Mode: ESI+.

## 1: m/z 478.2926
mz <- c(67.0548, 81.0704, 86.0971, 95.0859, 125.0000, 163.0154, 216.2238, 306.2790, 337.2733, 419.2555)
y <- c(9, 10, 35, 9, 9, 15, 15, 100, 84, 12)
ion <- c("C5H7+", "C6H9+", NA, "C7H11+", NA, "C5H8O4P+", NA, "C20H36NO+ (C3H9O6P lost)", "C21H37O3+ (C2H8NO4P lost)", "C21H40O6P+ (C2H5NO lost)")
Lipid: LPE 18:2 (C23H44NO7P, [M+H]+). RT = 14.9 min

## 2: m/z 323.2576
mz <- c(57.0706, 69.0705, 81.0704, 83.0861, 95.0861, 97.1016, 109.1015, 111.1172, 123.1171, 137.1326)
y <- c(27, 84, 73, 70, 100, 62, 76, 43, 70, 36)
ion <- c("C4H9+", "C5H9+", "C6H9+", "C6H11+", "C7H11+", "C7H13+", "C8H13+", "C8H15+", "C9H15+", "C10H17+ (C10H18O3 lost)")
Ion formula C20H35O3+; adduct and structure open. (p = 1.00). RT = 15.1 min

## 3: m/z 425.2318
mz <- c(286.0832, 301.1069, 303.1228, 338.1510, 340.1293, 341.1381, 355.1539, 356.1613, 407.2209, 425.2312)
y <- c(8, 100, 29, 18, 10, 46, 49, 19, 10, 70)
ion <- c(NA, "C17H17O5+ (C9H16 lost)", "C17H19O5+ (C9H14 lost)", "C21H22O4+•", NA, "C20H21O5+ (C6H12 lost)", "C21H23O5+ (C5H10 lost)", NA, NA, "C26H33O5+ precursor")
Ion formula C26H33O5+; adduct and structure open. (p = 0.95). RT = 15.1 min.
Candidates for C26H32O5 [M+H]+, with the chance of each: Neomarinone, CC(=CCC1(C)c2c(O)cc3c(c2OC1C)C(O)=C(C)C(=O)C3=O)C1(C)CCCC1C (0.08); COc1c(O)c(C=O)c2c(c1C(C)C)C(=O)C1(C)C(CC=C(C)C1CC=C(C)C)C2=O (0.06); none of these (0.86)

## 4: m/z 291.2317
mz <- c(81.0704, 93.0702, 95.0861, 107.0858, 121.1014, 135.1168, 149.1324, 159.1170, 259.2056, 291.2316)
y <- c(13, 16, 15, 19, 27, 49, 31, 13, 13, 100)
ion <- c("C6H9+", "C7H9+ (C12H22O2 lost)", "C7H11+ (C12H20O2 lost)", "C8H11+ (C11H20O2 lost)", "C9H13+ (C10H18O2 lost)", "C10H15+ (C9H16O2 lost)", "C11H17+ (C8H14O2 lost)", "C12H15+ (C7H16O2 lost)", "C18H27O+ (CH4O lost)", "C19H31O2+ precursor")
Ion formula C19H31O2+; adduct and structure open. (p = 1.00). RT = 15.1 min

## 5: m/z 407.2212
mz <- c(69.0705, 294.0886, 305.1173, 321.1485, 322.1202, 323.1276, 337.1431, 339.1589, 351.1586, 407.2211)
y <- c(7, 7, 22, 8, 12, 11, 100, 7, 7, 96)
ion <- c("C5H9+", NA, "C20H17O3+ (C6H14O lost)", "C21H21O3+ (C5H10O lost)", "C20H18O4+•", "C20H19O4+ (C6H12 lost)", "C21H21O4+ (C5H10 lost)", "C21H23O4+ (C5H8 lost)", NA, "C26H31O4+ precursor")
Ion formula C26H31O4+; adduct and structure open. (p = 0.99). RT = 15.1 min

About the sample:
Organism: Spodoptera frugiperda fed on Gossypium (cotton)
Acquired on: Q Exactive
Preparation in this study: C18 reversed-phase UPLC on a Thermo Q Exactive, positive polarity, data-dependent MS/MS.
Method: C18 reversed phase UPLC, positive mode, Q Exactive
Material: larval faeces
Study: Massive Cotton pos gutcontent faeces
